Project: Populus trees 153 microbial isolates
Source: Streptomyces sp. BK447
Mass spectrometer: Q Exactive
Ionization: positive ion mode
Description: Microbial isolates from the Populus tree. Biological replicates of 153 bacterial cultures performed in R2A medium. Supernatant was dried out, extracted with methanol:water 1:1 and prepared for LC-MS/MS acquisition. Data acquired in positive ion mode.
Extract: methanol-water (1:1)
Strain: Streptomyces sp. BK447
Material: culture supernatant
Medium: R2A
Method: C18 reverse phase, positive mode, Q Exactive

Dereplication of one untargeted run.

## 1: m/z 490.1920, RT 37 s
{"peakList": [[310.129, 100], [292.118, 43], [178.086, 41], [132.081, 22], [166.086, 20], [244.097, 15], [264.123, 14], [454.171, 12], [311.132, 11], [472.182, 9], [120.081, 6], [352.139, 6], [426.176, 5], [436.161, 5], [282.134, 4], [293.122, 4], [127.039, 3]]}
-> C21H32NO12+; most likely C21H31NO12 as [M+H]+. No structure assigned. Likely class: Carboxylic acids and derivatives.
Peak assignments: 132.081 C9H10N+; 166.086 C9H12NO2+; 178.086 C10H12NO2+; 244.097 C14H14NO3+; 264.123 C14H18NO4+; 282.134 C14H20NO5+; 292.118 C15H18NO5+; 310.129 C15H20NO6+; 352.139 C17H22NO7+; 426.176 C20H28NO9+; 436.161 C21H26NO9+; 454.171 C21H28NO10+; 472.182 C21H30NO11+
Structure candidates for C21H31NO12 [M+H]+, most likely first: 0.24 O=C(O)C(Cc1ccccc1)NCC1(O)OCC(O)C(OC2OC(CO)C(O)C(O)C2O)C1O; 0.06 O=C(O)C(Cc1ccccc1)NCC1(O)OC(CO)C(OC2OC(CO)C(O)C(O)C2O)C1O (in silico); 0.70 not listed

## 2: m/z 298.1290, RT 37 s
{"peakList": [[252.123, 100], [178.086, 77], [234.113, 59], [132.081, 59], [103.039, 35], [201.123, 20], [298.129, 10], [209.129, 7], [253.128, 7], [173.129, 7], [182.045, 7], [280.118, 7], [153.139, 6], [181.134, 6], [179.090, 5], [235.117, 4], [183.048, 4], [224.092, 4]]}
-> C14H20NO6+; most likely C14H19NO6 as [M+H]+. No structure assigned.
Peak assignments: 103.039 C4H7O3+; 132.081 C9H10N+; 178.086 C10H12NO2+; 182.045 C8H8NO4+; 234.113 C13H16NO3+; 252.123 C13H18NO4+; 280.118 C14H18NO5+; 298.129 C14H20NO6+ (precursor)

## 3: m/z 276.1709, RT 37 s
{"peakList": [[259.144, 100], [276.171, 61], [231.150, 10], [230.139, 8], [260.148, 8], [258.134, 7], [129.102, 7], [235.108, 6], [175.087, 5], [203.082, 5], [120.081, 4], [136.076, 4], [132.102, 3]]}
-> C15H22N3O2+; most likely C15H21N3O2 as [M+H]+. No structure assigned.
Peak assignments: 129.102 C6H13N2O+; 175.087 C10H11N2O+; 203.082 C11H11N2O2+; 231.150 C14H19N2O+; 259.144 C15H19N2O2+; 276.171 C15H22N3O2+ (precursor)
Structure candidates for C15H21N3O2 [M+H]+, most likely first: 0.39 3-(4-aminobutyl)-6-benzylpiperazine-2,5-dione, NCCCCC1NC(=O)C(Cc2ccccc2)NC1=O; 0.61 not listed

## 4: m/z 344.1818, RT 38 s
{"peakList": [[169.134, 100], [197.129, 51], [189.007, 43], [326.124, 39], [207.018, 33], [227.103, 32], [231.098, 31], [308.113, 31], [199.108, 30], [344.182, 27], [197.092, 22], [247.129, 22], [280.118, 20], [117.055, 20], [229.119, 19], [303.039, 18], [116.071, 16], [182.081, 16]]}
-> C15H26N3O6+; most likely C15H25N3O6 as [M+H]+. No structure assigned.
Peak assignments: 116.071 C5H10NO2+; 117.055 C5H9O3+; 169.134 C9H17N2O+; 182.081 C9H12NO3+; 197.092 C9H13N2O3+; 197.129 C10H17N2O2+; 199.108 C9H15N2O3+; 227.103 C10H15N2O4+; 229.119 C10H17N2O4+; 231.098 C9H15N2O5+; 247.129 C10H19N2O5+; 280.118 C14H18NO5+; 344.182 C15H26N3O6+ (precursor)

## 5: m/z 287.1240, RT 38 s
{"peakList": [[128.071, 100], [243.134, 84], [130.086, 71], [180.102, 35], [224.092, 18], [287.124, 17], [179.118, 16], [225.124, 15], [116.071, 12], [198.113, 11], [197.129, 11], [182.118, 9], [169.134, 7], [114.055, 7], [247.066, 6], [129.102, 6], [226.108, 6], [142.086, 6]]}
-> The ion is C12H19N2O6+.
Peak assignments: 114.055 C5H8NO2+; 116.071 C5H10NO2+; 128.071 C6H10NO2+; 129.102 C6H13N2O+; 130.086 C6H12NO2+; 142.086 C7H12NO2+; 169.134 C9H17N2O+; 179.118 C10H15N2O+; 180.102 C10H14NO2+; 182.118 C10H16NO2+; 197.129 C10H17N2O2+; 198.113 C10H16NO3+; 224.092 C11H14NO4+; 225.124 C11H17N2O3+; 226.108 C11H16NO4+; 243.134 C11H19N2O4+; 287.124 C12H19N2O6+ (precursor)

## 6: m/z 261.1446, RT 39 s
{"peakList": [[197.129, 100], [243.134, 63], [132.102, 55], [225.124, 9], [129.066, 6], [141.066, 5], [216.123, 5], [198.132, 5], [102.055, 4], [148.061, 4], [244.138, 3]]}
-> The ion is C11H21N2O5+.
Peak assignments: 102.055 C4H8NO2+; 129.066 C5H9N2O2+; 132.102 C6H14NO2+; 141.066 C6H9N2O2+; 148.061 C5H10NO4+; 197.129 C10H17N2O2+; 216.123 C10H18NO4+; 225.124 C11H17N2O3+; 243.134 C11H19N2O4+

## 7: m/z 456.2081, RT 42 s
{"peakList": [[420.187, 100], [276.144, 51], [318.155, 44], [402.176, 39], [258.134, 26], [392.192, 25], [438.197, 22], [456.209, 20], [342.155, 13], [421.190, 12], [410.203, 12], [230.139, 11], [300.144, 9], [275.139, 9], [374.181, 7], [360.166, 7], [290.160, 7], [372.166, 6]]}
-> C18H34NO12+; most likely C18H33NO12 as [M+H]+. No structure assigned.
Peak assignments: 230.139 C11H20NO4+; 258.134 C12H20NO5+; 276.144 C12H22NO6+; 290.160 C13H24NO6+; 318.155 C14H24NO7+; 342.155 C16H24NO7+; 360.166 C16H26NO8+; 372.166 C17H26NO8+; 374.181 C17H28NO8+; 392.192 C17H30NO9+; 402.176 C18H28NO9+; 410.203 C17H32NO10+; 420.187 C18H30NO10+; 438.197 C18H32NO11+; 456.209 C18H34NO12+ (precursor)
Structure candidates for C18H33NO12 [M+H]+, most likely first: 0.08 CC(C)CC(NCC1(O)OCC(O)C(OC2OC(CO)C(O)C(O)C2O)C1O)C(=O)O; 0.04 CCC(C)C(C(=O)O)N(CC1(O)OCC(O)C(O)C1O)CC1(O)OCC(O)C(O)C1O (in silico); 0.88 not listed

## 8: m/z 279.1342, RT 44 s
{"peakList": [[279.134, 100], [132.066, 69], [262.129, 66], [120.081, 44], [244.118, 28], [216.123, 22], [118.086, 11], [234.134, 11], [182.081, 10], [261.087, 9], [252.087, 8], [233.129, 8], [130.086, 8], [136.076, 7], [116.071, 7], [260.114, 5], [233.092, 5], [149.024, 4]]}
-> C14H19N2O4+; most likely C14H18N2O4 as [M+H]+. No structure assigned. Likely class: Carboxylic acids and derivatives.
Peak assignments: 116.071 C5H10NO2+; 118.086 C5H12NO2+; 130.086 C6H12NO2+; 132.066 C5H10NO3+; 136.076 C8H10NO+; 149.024 C8H5O3+; 182.081 C9H12NO3+; 233.092 C12H13N2O3+; 233.129 C13H17N2O2+; 279.134 C14H19N2O4+ (precursor)
